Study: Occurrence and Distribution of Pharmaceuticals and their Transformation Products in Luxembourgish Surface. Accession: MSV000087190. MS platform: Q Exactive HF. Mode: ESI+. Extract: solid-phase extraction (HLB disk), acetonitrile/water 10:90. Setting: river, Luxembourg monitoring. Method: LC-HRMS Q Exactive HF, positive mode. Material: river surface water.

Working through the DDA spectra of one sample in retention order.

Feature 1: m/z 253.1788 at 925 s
MAIN PEAKS:
125.107 175.111 [C12H15O+] 189.163 [C14H21+] 217.158 [C15H21O+] 235.132 235.169 [C15H23O2+] 253.178 [precursor]
OTHER PEAKS:
81.070 [C6H9+] 95.085 [C7H11+] 98.984 107.085 [C8H11+] 109.065 [C7H9O+] 109.101 [C8H13+] 119.085 [C9H11+] 121.101 [C9H13+] 123.080 [C8H11O+] 125.096 [C8H13O+] 126.110 133.101 [C10H13+] 147.117 [C11H15+] 149.096 [C10H13O+] 151.111 [C10H15O+] 157.101 [C12H13+] 159.116 [C12H15+] 161.096 161.132 [C12H17+] 175.147 [C13H19+] 177.127 [C12H17O+] 179.106 [C11H15O2+] 189.127 [C13H17O+] 193.122 [C12H17O2+] 199.148 [C15H19+] 207.137 [C13H19O2+] 208.189 217.122 235.111
The ion is C15H25O3+.

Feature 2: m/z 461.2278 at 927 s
MAIN PEAKS:
207.091 [C14H11N2+] 235.097 [C14H11N4+]
OTHER PEAKS:
95.049 98.060 99.044 102.091 [C5H12NO+] 109.028 180.080 182.117 190.065 195.091 206.083 223.097 [C13H11N4+] 224.117 252.123 253.109 267.123 [C15H15N4O+] 276.122 315.112 332.139 360.144 [C20H18N5O2+] 417.191 443.203
Likely formula C25H28N6O3 ([M+H]+, ion C25H29N6O3+). Class: Benzene and substituted derivatives.

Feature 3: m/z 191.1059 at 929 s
MAIN PEAKS:
173.096 [C12H13O+] 173.132 191.106 [precursor]
OTHER PEAKS:
69.033 [C4H5O+] 69.070 [C5H9+] 81.070 [C6H9+] 93.070 [C7H9+] 95.085 [C7H11+] 97.065 [C6H9O+] 98.023 105.070 [C8H9+] 107.085 [C8H11+] 109.064 [C7H9O+] 109.101 [C8H13+] 119.085 [C9H11+] 121.064 [C8H9O+] 121.101 [C9H13+] 123.080 [C8H11O+] 131.085 [C10H11+] 133.101 [C10H13+] 135.080 [C9H11O+] 135.117 [C10H15+] 145.101 [C11H13+] 146.060 147.116 [C11H15+] 149.059 [C9H9O2+] 149.096 [C10H13O+] 149.132 159.080 [C11H11O+] 159.116 161.132 163.075 [C10H11O2+] 163.111 [C11H15O+] 163.148 173.059 174.054
The ion is C12H15O2+.

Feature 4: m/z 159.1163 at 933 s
MAIN PEAKS:
159.116 [precursor]
OTHER PEAKS:
57.034 72.044 79.023 81.070 84.004 90.976 91.054 [C7H7+] 98.984 102.048 105.070 [C8H9+] 112.956 114.055 114.066 117.070 [C9H9+] 127.015 127.075 129.070 131.049 131.085 [C10H11+] 141.069 141.091 144.056 144.093 [C11H12+•] 157.101
The ion is C12H15+.

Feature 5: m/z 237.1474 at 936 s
MAIN PEAKS:
191.143 [C13H19O+] 219.137 [C14H19O2+] 237.148 [precursor]
OTHER PEAKS:
69.070 71.049 81.070 [C6H9+] 93.070 [C7H9+] 95.085 [C7H11+] 97.065 [C6H9O+] 107.085 [C8H11+] 109.064 [C7H9O+] 109.101 [C8H13+] 119.085 [C9H11+] 121.101 [C9H13+] 123.117 [C9H15+] 127.111 133.101 [C10H13+] 135.080 [C9H11O+] 135.117 [C10H15+] 137.096 145.101 [C11H13+] 147.116 [C11H15+] 149.096 [C10H13O+] 149.132 [C11H17+] 151.111 159.117 [C12H15+] 163.111 [C11H15O+] 163.148 [C12H19+] 173.132 [C13H17+] 177.090 [C11H13O2+] 177.127 [C12H17O+] 179.106 201.127 [C14H17O+] 201.163 219.101 219.174
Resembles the [M+H]+ spectrum of Terrecyclic Acid (C=C1C(=O)CC2C3CCC(C(=O)O)C12CC3(C)C, m/z 249.1485); the precursor differs by -C. Ion C14H21O3+, neutral C14H20O3. Treat the relationship as a lead only.

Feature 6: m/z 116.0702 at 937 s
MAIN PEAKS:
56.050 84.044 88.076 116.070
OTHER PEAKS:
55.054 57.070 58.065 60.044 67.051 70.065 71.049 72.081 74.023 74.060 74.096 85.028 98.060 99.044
Unassigned.

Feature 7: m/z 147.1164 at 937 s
MAIN PEAKS:
119.085 [C9H11+] 147.116 [precursor]
OTHER PEAKS:
55.054 [C4H7+] 91.054 [C7H7+] 105.070 [C8H9+] 107.085 [C8H11+] 115.039 119.049 129.070 139.824 145.101
The ion is C11H15+.

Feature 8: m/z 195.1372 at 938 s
MAIN PEAKS:
89.059 135.116 [C10H15+] 149.132 [C11H17+] 163.038 177.127 [C12H17O+] 195.138 [precursor]
OTHER PEAKS:
81.070 [C6H9+] 85.065 [C5H9O+] 93.070 [C7H9+] 95.085 [C7H11+] 97.064 [C6H9O+] 99.044 [C5H7O2+] 107.070 107.085 [C8H11+] 109.065 [C7H9O+] 109.101 [C8H13+] 111.080 [C7H11O+] 119.085 [C9H11+] 121.065 [C8H9O+] 121.101 [C9H13+] 123.080 [C8H11O+] 133.085 133.101 [C10H13+] 135.080 [C9H11O+] 137.096 [C9H13O+] 139.075 [C8H11O2+] 149.096 [C10H13O+] 153.091 [C9H13O2+] 153.127 [C10H17O+] 159.116 [C12H15+] 163.075 167.085 167.106 [C10H15O2+] 177.090 178.063 181.071
Likely formula C12H18O2 ([M+H]+, ion C12H19O2+).

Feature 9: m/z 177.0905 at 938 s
MAIN PEAKS:
159.080 [C11H11O+] 177.091 [precursor]
OTHER PEAKS:
55.054 59.049 [C3H7O+] 69.033 69.070 79.054 81.070 [C6H9+] 91.054 93.070 [C7H9+] 95.049 95.085 [C7H11+] 105.070 107.049 107.085 [C8H11+] 109.065 109.101 117.070 119.085 [C9H11+] 121.064 [C8H9O+] 121.101 [C9H13+] 131.085 [C10H11+] 133.101 [C10H13+] 135.080 [C9H11O+] 135.116 145.065 149.023 149.059 149.096 [C10H13O+] 149.132 159.116 160.075 162.037
The ion is C11H13O2+. May be an in-source fragment of 8.

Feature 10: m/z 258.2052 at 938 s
MAIN PEAKS:
147.117 [C11H15+] 187.148 [C14H19+] 205.158 [C14H21O+] 223.169 [C14H23O2+]
OTHER PEAKS:
55.956 84.090 104.878 105.070 [C8H9+] 107.085 [C8H11+] 109.101 [C8H13+] 112.076 [C6H10NO+] 124.076 [C7H10NO+] 149.096 159.116 [C12H15+] 198.099 198.135 202.074 205.122 212.106 212.151 216.137 226.179 [C13H24NO2+] 230.162 240.027 240.047 240.110 241.063 244.097
The ion is C14H28NO3+.

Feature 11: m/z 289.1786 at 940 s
MAIN PEAKS:
271.131 271.169 [C18H23O2+] 289.178 [precursor]
OTHER PEAKS:
95.085 [C7H11+] 109.101 [C8H13+] 121.101 [C9H13+] 123.080 [C8H11O+] 133.101 [C10H13+] 145.101 [C11H13+] 149.096 [C10H13O+] 159.117 [C12H15+] 161.096 [C11H13O+] 171.116 [C13H15+] 173.096 [C12H13O+] 175.111 [C12H15O+] 183.117 [C14H15+] 187.111 [C13H15O+] 201.127 [C14H17O+] 201.163 [C15H21+] 210.026 211.111 [C15H15O+] 211.148 [C16H19+] 215.142 [C15H19O+] 225.127 [C16H17O+] 225.163 [C17H21+] 229.122 [C15H17O2+] 229.158 [C16H21O+] 231.138 [C15H19O2+] 243.137 [C16H19O2+] 243.174 [C17H23O+] 247.168 [C16H23O2+] 253.122 253.158 [C18H21O+] 257.119 271.095 275.130
The ion is C18H25O3+.

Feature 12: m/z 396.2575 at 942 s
MAIN PEAKS:
59.049 [C3H7O+] 131.070 [C6H11O3+]
OTHER PEAKS:
57.034 81.070 85.065 97.065 103.075 [C5H11O2+] 115.075 [C6H11O2+] 117.091 [C6H13O2+] 175.132 189.112 210.245 343.188
Likely formula C18H34O8 ([M+NH4]+, ion C18H38NO8+).

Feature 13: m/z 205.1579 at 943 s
MAIN PEAKS:
205.158 [precursor]
OTHER PEAKS:
69.070 [C5H9+] 71.060 81.070 [C6H9+] 83.085 [C6H11+] 93.070 [C7H9+] 95.085 [C7H11+] 97.065 [C6H9O+] 105.070 [C8H9+] 107.085 [C8H11+] 109.101 [C8H13+] 111.080 [C7H11O+] 119.085 [C9H11+] 121.065 [C8H9O+] 121.101 [C9H13+] 123.080 [C8H11O+] 131.085 [C10H11+] 133.101 [C10H13+] 135.080 [C9H11O+] 135.116 [C10H15+] 145.101 [C11H13+] 147.116 [C11H15+] 149.059 149.096 [C10H13O+] 159.080 159.116 [C12H15+] 161.096 [C11H13O+] 161.132 [C12H17+] 163.075 163.111 [C11H15O+] 163.148 [C12H19+] 177.127 [C12H17O+] 177.163 [C13H21+] 187.075 187.111 187.148 [C14H19+]
The ion is C14H21O+.

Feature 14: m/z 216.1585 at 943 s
MAIN PEAKS:
86.096 [C5H12N+] 128.107 [C7H14NO+ (*CN(CCCC)C(C)=O)] 170.117 [C9H16NO2+]
OTHER PEAKS:
52.974 76.927 86.060 136.102 150.824 152.178 171.117 172.120 174.099 174.148 [C9H20NO2+] 183.968 198.099 198.135 199.159 216.159 [precursor]
Best structure, with high confidence: Ethyl 3-(N-butylacetamido)propionate, CCCCN(CCC(=O)OCC)C(C)=O (C11H21NO3, [M+H]+). Class: Carboxylic acids and derivatives.
Structure candidates for C11H21NO3 [M+H]+, most likely first: Ethyl 3-(N-butylacetamido)propionate, CCCCN(CCC(=O)OCC)C(C)=O (0.94); none of these (0.06)

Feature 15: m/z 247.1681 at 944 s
MAIN PEAKS:
173.096 [C12H13O+] 187.148 [C14H19+] 205.158 [C14H21O+] 247.168 [precursor]
OTHER PEAKS:
59.049 [C3H7O+] 83.085 [C6H11+] 95.085 [C7H11+] 119.085 [C9H11+] 121.101 [C9H13+] 133.101 [C10H13+] 135.080 [C9H11O+] 145.101 [C11H13+] 147.080 [C10H11O+] 147.116 [C11H15+] 159.117 [C12H15+] 161.095 [C11H13O+] 161.132 [C12H17+] 163.111 [C11H15O+] 163.147 [C12H19+] 171.117 [C13H15+] 173.132 [C13H17+] 177.091 [C11H13O2+] 185.132 [C14H17+] 187.075 187.111 [C13H15O+] 189.127 [C13H17O+] 191.106 [C12H15O2+] 201.091 201.127 [C14H17O+] 201.163 [C15H21+] 203.142 [C14H19O+] 204.160 205.122 [C13H17O2+] 229.085 229.122 229.158 [C16H21O+]
The ion is C16H23O2+.

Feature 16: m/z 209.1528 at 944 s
MAIN PEAKS:
149.132 [C11H17+] 151.111 [C10H15O+] 167.143 [C11H19O+] 191.143 [C13H19O+] 209.153 [precursor]
OTHER PEAKS:
55.054 [C4H7+] 59.049 [C3H7O+] 71.049 [C4H7O+] 81.070 [C6H9+] 83.049 [C5H7O+] 83.085 [C6H11+] 93.070 [C7H9+] 95.049 [C6H7O+] 95.085 [C7H11+] 99.044 [C5H7O2+] 107.085 [C8H11+] 109.064 [C7H9O+] 109.101 [C8H13+] 111.080 [C7H11O+] 121.101 [C9H13+] 123.080 [C8H11O+] 123.117 [C9H15+] 125.096 [C8H13O+] 131.085 [C10H11+] 133.101 [C10H13+] 135.080 [C9H11O+] 135.117 [C10H15+] 145.101 [C11H13+] 147.116 [C11H15+] 149.096 [C10H13O+] 153.091 [C9H13O2+] 163.111 [C11H15O+] 163.148 [C12H19+] 173.132 [C13H17+] 181.064 191.106
The ion is C13H21O2+.

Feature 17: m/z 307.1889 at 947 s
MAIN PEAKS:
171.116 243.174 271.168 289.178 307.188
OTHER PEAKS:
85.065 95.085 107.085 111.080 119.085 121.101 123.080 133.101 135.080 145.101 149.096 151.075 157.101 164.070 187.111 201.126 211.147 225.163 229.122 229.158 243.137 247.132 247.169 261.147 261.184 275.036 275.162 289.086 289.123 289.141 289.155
No annotation.

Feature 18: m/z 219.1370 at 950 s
MAIN PEAKS:
141.000 159.080 [C11H11O+] 159.116 [C12H15+] 173.132 [C13H17+] 219.137 [precursor]
OTHER PEAKS:
71.049 [C4H7O+] 81.070 [C6H9+] 95.049 [C6H7O+] 95.085 [C7H11+] 105.070 [C8H9+] 107.085 [C8H11+] 119.085 [C9H11+] 121.065 [C8H9O+] 121.101 [C9H13+] 131.085 [C10H11+] 133.101 [C10H13+] 135.080 [C9H11O+] 135.116 [C10H15+] 145.101 [C11H13+] 147.116 [C11H15+] 149.096 [C10H13O+] 157.101 [C12H13+] 161.096 [C11H13O+] 161.132 [C12H17+] 163.075 [C10H11O2+] 163.111 [C11H15O+] 173.095 [C12H13O+] 175.111 [C12H15O+] 175.148 [C13H19+] 177.090 [C11H13O2+] 177.127 [C12H17O+] 183.080 191.142 [C13H19O+] 201.090 201.127 [C14H17O+] 201.163
The ion is C14H19O2+.
